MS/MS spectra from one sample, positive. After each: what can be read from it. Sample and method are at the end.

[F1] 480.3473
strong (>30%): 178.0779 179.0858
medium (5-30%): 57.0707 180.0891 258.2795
Ion formula probably C31H46NO3+. Observed at 935 s. CE 55.
Peaks:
57.0707 C4H9+
178.0779 C14H10+•
179.0858 C14H11+
258.2795 C16H36NO+

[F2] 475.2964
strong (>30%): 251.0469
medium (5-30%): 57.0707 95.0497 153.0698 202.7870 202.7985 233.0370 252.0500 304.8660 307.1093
Ion C28H44O4P+, likely [M+H]+ of C28H43O4P; structure open. Observed at 942 s. CE 55.
Structure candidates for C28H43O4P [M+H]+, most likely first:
bis(2,4-ditert-butylphenyl) hydrogen phosphate, CC(C)(C)c1ccc(OP(=O)(O)Oc2ccc(C(C)(C)C)cc2C(C)(C)C)c(C(C)(C)C)c1, p=0.40
CC(C)(C)CC(C)(C)c1ccc(OP(=O)(O)Oc2ccc(C(C)(C)CC(C)(C)C)cc2)cc1, p=0.12
bis(2,6-ditert-butylphenyl) hydrogen phosphate, CC(C)(C)c1cccc(C(C)(C)C)c1OP(=O)(O)Oc1c(C(C)(C)C)cccc1C(C)(C)C, p=0.06
bis(4-tert-butylphenyl) 2-ethylhexyl phosphate, CCCCC(CC)COP(=O)(Oc1ccc(C(C)(C)C)cc1)Oc1ccc(C(C)(C)C)cc1, p=0.04
bis(3,5-ditert-butylphenyl) hydrogen phosphate, CC(C)(C)c1cc(OP(=O)(O)Oc2cc(C(C)(C)C)cc(C(C)(C)C)c2)cc(C(C)(C)C)c1, p=0.03
other, p=0.35
Peaks:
57.0707 C4H9+
95.0497 C6H7O+
153.0698 C12H9+
233.0370 C12H10O3P+
251.0469 C12H12O4P+

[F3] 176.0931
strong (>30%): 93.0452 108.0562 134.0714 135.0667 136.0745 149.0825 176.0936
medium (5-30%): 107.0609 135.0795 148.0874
Ion formula C8H10N5+; adduct and structure open. Observed at 946 s. CE 55.
Peaks:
93.0452 C5H5N2+ (loss of C3H5N3)
107.0609 C6H7N2+ (loss of C2H3N3)
108.0562 C5H6N3+ (loss of C3H4N2)
134.0714 C7H8N3+ (loss of CH2N2)
135.0667 C6H7N4+ (loss of C2H3N)
135.0795 C7H9N3+•
136.0745 C6H8N4+•
149.0825 C7H9N4+ (loss of HCN)
176.0936 precursor

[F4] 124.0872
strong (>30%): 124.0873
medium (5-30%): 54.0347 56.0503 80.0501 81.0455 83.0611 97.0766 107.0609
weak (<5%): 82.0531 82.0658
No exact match. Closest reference: 5-methylcytosine, Cc1cnc(=O)[nH]c1N ([M+H]+ 126.0662), shifted by -1.9793 (+CH2 -O). 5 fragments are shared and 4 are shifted. That gives C6H9N3 ([M+H]+). The link is tentative. Observed at 948 s. CE 55.
Peaks:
54.0347 C3H4N+ (loss of C3H6N2)
56.0503 C3H6N+ (loss of C3H4N2)
80.0501 C5H6N+ (loss of CH4N2)
81.0455 C4H5N2+ (loss of C2H5N)
83.0611 C4H7N2+ (loss of C2H3N)
107.0609 C6H7N2+ (loss of NH3)
124.0873 precursor

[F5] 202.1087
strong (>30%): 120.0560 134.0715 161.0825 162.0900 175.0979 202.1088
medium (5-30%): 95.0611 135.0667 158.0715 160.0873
Ion formula C10H12N5+; adduct and structure open. Observed at 968 s. CE 55.
Peaks:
95.0611 C5H7N2+
120.0560 C6H6N3+ (loss of C4H6N2)
134.0715 C7H8N3+ (loss of C3H4N2)
135.0667 C6H7N4+ (loss of C4H5N)
158.0715 C9H8N3+ (loss of CH4N2)
160.0873 C9H10N3+ (loss of CH2N2)
161.0825 C8H9N4+ (loss of C2H3N)
162.0900 C8H10N4+•
175.0979 C9H11N4+ (loss of HCN)
202.1088 precursor

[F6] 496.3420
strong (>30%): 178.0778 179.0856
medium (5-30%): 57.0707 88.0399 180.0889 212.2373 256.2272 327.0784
Ion C31H46NO4+, likely [M+H]+ of C31H45NO4; structure open. Class: Fluorenes. Observed at 980 s. CE 55.
Peaks:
57.0707 C4H9+
88.0399 C3H6NO2+
178.0778 C14H10+•
179.0856 C14H11+
212.2373 C14H30N+
256.2272 C15H30NO2+

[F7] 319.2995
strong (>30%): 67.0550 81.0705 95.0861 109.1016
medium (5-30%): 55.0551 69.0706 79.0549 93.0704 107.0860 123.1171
Ion formula C22H39O+; adduct and structure open. Class: Fatty Acyls. Observed at 982 s. CE 55.
Peaks:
55.0551 C4H7+
67.0550 C5H7+
69.0706 C5H9+
79.0549 C6H7+
81.0705 C6H9+
93.0704 C7H9+
95.0861 C7H11+
107.0860 C8H11+
109.1016 C8H13+
123.1171 C9H15+

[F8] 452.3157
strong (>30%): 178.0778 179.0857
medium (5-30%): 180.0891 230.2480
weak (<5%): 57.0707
Ion formula C29H42NO3+; adduct and structure open. Class: Fluorenes. Observed at 983 s. CE 55.
Peaks:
57.0707 C4H9+
178.0778 C14H10+•
179.0857 C14H11+
230.2480 C14H32NO+

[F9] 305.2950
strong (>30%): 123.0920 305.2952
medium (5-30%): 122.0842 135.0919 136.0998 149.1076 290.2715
Ion formula probably C20H37N2+. Observed at 989 s. CE 55.
Peaks:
122.0842 C7H10N2+•
123.0920 C7H11N2+
135.0919 C8H11N2+
149.1076 C9H13N2+
305.2952 precursor

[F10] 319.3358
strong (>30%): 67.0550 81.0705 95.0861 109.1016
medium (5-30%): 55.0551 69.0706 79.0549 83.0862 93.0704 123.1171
Ion formula C23H43+; adduct and structure open. Observed at 990 s. CE 55.
Peaks:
55.0551 C4H7+
67.0550 C5H7+
69.0706 C5H9+
79.0549 C6H7+
81.0705 C6H9+
83.0862 C6H11+
93.0704 C7H9+
95.0861 C7H11+
109.1016 C8H13+
123.1171 C9H15+

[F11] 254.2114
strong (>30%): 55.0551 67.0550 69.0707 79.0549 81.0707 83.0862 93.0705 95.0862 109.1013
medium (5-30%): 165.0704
Ion formula C15H28NO2+; adduct and structure open. Observed at 993 s. CE 55.
Peaks:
55.0551 C4H7+
67.0550 C5H7+
69.0707 C5H9+
79.0549 C6H7+
81.0707 C6H9+
83.0862 C6H11+
93.0705 C7H9+
95.0862 C7H11+
109.1013 C8H13+

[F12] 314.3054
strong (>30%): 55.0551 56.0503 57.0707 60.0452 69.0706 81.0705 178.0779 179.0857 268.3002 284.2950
Ion formula C19H40NO2+; adduct and structure open. Observed at 996 s. CE 55.
Peaks:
55.0551 C4H7+
56.0503 C3H6N+
57.0707 C4H9+
60.0452 C2H6NO+
69.0706 C5H9+
81.0705 C6H9+
268.3002 C18H38N+ (loss of CH2O2)
284.2950 C18H38NO+ (loss of CH2O)

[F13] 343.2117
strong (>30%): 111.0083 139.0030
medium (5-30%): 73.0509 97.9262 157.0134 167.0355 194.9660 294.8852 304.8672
Ion formula C18H31O6+; adduct and structure open. Observed at 1097 s. CE 55.
Structure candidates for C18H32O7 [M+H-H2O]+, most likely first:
Tributyl citrate, CCCCOC(=O)CC(O)(CC(=O)OCCCC)C(=O)OCCCC, p=0.30
other, p=0.70
Peaks:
111.0083 C5H3O3+
157.0134 C6H5O5+
167.0355 C8H7O4+

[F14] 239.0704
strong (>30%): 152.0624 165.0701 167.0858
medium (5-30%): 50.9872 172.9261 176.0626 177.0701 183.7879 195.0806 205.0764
Ion formula C15H11O3+; adduct and structure open. Observed at 1200 s. CE 55.
Peaks:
152.0624 C12H8+•
165.0701 C13H9+ (loss of C2H2O3)
167.0858 C13H11+ (loss of C2O3)
176.0626 C14H8+•
177.0701 C14H9+ (loss of CH2O3)
195.0806 C14H11O+ (loss of CO2)

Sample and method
Source: Bacteroides thetaiotaomicron
MS platform: Thermo Q-Exactive HF
Study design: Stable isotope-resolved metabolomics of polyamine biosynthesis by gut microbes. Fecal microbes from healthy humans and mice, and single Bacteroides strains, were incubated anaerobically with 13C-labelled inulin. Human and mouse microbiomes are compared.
Run details: material: microbial cells; strain: ATCC 29148; method: Fmoc-derivatization-LC-HRMS; treatment: 13C-labelled inulin tracer; time: 24 h
Study: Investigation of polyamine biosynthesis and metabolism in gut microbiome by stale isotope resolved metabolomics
